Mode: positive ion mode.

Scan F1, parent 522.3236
strong (>30%): 126.021 [C2H8NO3S+] 213.163 [C16H21+] 241.192 250.111 [C10H20NO4S+] 253.194 [C19H25+] 254.199 255.209 [C19H27+] 379.297 [C27H39O+] 504.312 [C29H46NO4S+ loss of H2O]
medium (5-30%): 145.100 [C11H13+] 159.117 [C12H15+] 185.131 [C14H17+] 199.147 [C15H19+] 227.181
Result: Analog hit: a known compound | CC(CCC(=O)NCCS(=O)(=O)O)C1C(O)CC2C3C(O)CC4CC(O)CCC4(C)C3CCC21C | [M+H-2H2O]+ | delta +42.0470 | +C3H6. Ion formula C29H48NO5S+. The formula is firmer than the structure. It comes off at 4.8 min.

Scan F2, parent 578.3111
strong (>30%): 148.003 417.273 542.290
medium (5-30%): 184.073 [C10H11NNaO+] 418.272 435.284 452.310 [C27H43NNaO3+] 524.272 525.281 [C26H46NaO7S+ loss of C3H3N] 538.242 543.289 560.305 [C29H47NNaO6S+ loss of H2O] 561.296
weak (<5%): 544.260
Result: Ion C29H49NNaO7S+, likely [M+Na]+ of C29H49NO7S; structure open. Likely class: Steroids and steroid derivatives. Confidence 0.93. It comes off at 4.7 min.

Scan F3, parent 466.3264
strong (>30%): 294.315 [C20H40N+]
medium (5-30%): 95.085 [C7H11+] 155.015 184.049 184.075 295.319 312.328 [C20H42NO+] 313.320
weak (<5%): 133.976 175.139 267.194 448.316 [C23H47NO5P+ loss of H2O]
Result: Ion C23H49NO6P+, likely [M+H]+ of C23H48NO6P; structure open. Likely class: Glycerophospholipids. Confidence 0.95. It comes off at 6.6 min.
Chance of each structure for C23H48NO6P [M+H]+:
  CCCCCCCCC=CCCCCCCCCNCCOP(=O)(O)OCC(O)CO (in silico): 0.09
  none of these: 0.91

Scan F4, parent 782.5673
strong (>30%): 184.073
medium (5-30%): 146.980 577.510 599.495 600.496 [C36H67NNaO4+] 723.486 [C39H73NaO8P+ loss of C3H9N] 724.500
weak (<5%): 164.989 185.077 239.231 578.514 725.518
Result: Composition C42H82NNaO8P+; not identified further. Likely class: Glycerophospholipids. Confidence 0.97. It comes off at 7.7 min.

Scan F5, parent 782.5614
strong (>30%): 146.981 [C2H5NaO4P+] 184.072
medium (5-30%): 200.951 378.910 577.518 578.515 599.498 600.513 723.484 724.507 782.565 [precursor]
weak (<5%): 441.293 [C21H46O7P+] 598.550 600.468
Result: Composition C42H82NNaO8P+; not identified further. Likely class: Glycerophospholipids. Confidence 0.97. It comes off at 8.5 min.

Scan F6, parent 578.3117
strong (>30%): 148.003 526.295 544.308
medium (5-30%): 213.164 [C16H21+] 250.109 255.210 270.076 379.298 504.312 [C27H47NNaO4S+ loss of C2H2O3] 505.317 527.298 542.264 560.274 562.316
Result: Ion C29H49NNaO7S+, likely [M+Na]+ of C29H49NO7S; structure open. Likely class: Steroids and steroid derivatives. Confidence 0.90. It comes off at 4.8 min.

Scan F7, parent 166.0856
strong (>30%): 103.055 [C8H7+ loss of CH5NO2] 120.080 [C8H10N+ phenylalanine immonium]
medium (5-30%): 104.053 120.047 121.084
weak (<5%): 118.058
Result: Best structure, with high confidence: Phenylalanine, NC(Cc1ccccc1)C(=O)O (C9H11NO2, [M+H]+). Likely class: Carboxylic acids and derivatives. Confidence 0.92. It comes off at 0.4 min.
Chance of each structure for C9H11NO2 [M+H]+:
  Phenylalanine, NC(Cc1ccccc1)C(=O)O: 0.92
  none of these: 0.08

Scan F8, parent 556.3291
strong (>30%): 126.021 [C2H8NO3S+] 209.132 [C16H17+] 211.149 [C16H19+] 250.110 [C10H20NO4S+] 251.173 269.190 [C19H25O+] 377.280 [C27H37O+] 395.295 502.301 [C29H44NO4S+ loss of 3 H2O]
medium (5-30%): 253.195 [C19H25+] 279.198 378.283 396.301 520.301
Result: Composition C29H50NO7S+; not identified further. Likely class: Steroids and steroid derivatives. Confidence 1.00. It comes off at 4.6 min.

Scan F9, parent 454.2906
strong (>30%): 313.272 [C19H37O3+]
medium (5-30%): 109.100 [C8H13+] 140.070 [C7H10NO2+] 184.075 [C12H10NO+] 239.237 [C16H31O+] 257.247 [C16H33O2+] 282.265 313.172 314.277
weak (<5%): 124.022 219.202 221.227 [C16H29+] 248.014 282.227
Result: Composition C21H45NO7P+; not identified further. Likely class: Glycerophospholipids. Confidence 0.98. It comes off at 5.8 min.

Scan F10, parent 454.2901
strong (>30%): 313.272 [C19H37O3+]
medium (5-30%): 282.277 [C18H36NO+] 314.274
weak (<5%): 155.010 [C3H8O5P+]
Result: [M+H]+ of LPE 16:0, C21H44NO7P (rule-based lipid annotation). The spectrum gives chain length, not branching or attachment site. It comes off at 5.9 min.

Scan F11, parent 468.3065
strong (>30%): 327.287 [C20H39O3+]
medium (5-30%): 296.293 [C19H38NO+] 328.290
weak (<5%): 184.073 297.303
Result: [M+H]+ of LPE 17:0, C22H46NO7P (rule-based lipid annotation). It comes off at 6.1 min.

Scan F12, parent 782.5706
strong (>30%): 146.981 [C2H5NaO4P+] 184.074
medium (5-30%): 184.015 226.953 577.525 599.508 782.569 [precursor]
weak (<5%): 135.113 242.942 578.521 600.478 600.510 723.445 723.486 [C39H73NaO8P+ loss of C3H9N]
Result: Composition C42H82NNaO8P+; not identified further. Likely class: Glycerophospholipids. Confidence 0.97. It comes off at 7.4 min.

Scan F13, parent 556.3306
strong (>30%): 126.021 [C2H8NO3S+] 209.133 [C16H17+] 211.148 [C16H19+] 250.109 251.179 [C19H23+] 269.191 377.284 395.290 [C27H39O2+] 502.298 [C29H44NO4S+ loss of 3 H2O] 520.313 [C29H46NO5S+ loss of 2 H2O]
medium (5-30%): 295.205 [C21H27O+] 349.287 [C26H37+] 378.286 396.294
Result: Composition C29H50NO7S+; not identified further. Likely class: Steroids and steroid derivatives. Confidence 1.00. It comes off at 4.6 min.

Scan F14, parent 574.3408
strong (>30%): 126.022 [C2H8NO3S+] 209.133 [C16H17+] 211.148 [C16H19+] 250.111 [C10H20NO4S+] 251.179 [C19H23+] 252.186 253.194 [C19H25+] 377.281 [C27H37O+] 378.282 502.297 [C29H44NO4S+ loss of H8O4] 503.302
medium (5-30%): 169.103 [C10H17S+] 241.195 [C18H25+] 269.190 [C19H25O+]
Result: Ion C29H52NO8S+, likely [M+H]+ of C29H51NO8S; structure open. Likely class: Steroids and steroid derivatives. Confidence 0.95. It comes off at 4.2 min.

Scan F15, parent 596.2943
strong (>30%): 596.293 [precursor]
medium (5-30%): 148.005 [C4H3FNO4+] 526.296 527.295 542.261 560.274 [C30H35FN7O3+ loss of 2 H2O] 561.283 [C30H37N6O5+ loss of H2FN] 562.324 578.282 [C30H37FN7O4+ loss of H2O] 579.280
weak (<5%): 184.074 543.266 [C30H35N6O4+ loss of H4FNO] 578.199 580.288
Result: C30H39FN7O5+ fits the precursor and fragments; [M+H]+ of C30H38FN7O5. Structure not assigned. It comes off at 4.9 min.

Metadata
Source given for the study: animalia
Mass spectrometer: maXis
Preparation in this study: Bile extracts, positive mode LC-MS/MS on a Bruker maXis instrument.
Material: bile
Method: positive mode LC-MS/MS, maXis
Project: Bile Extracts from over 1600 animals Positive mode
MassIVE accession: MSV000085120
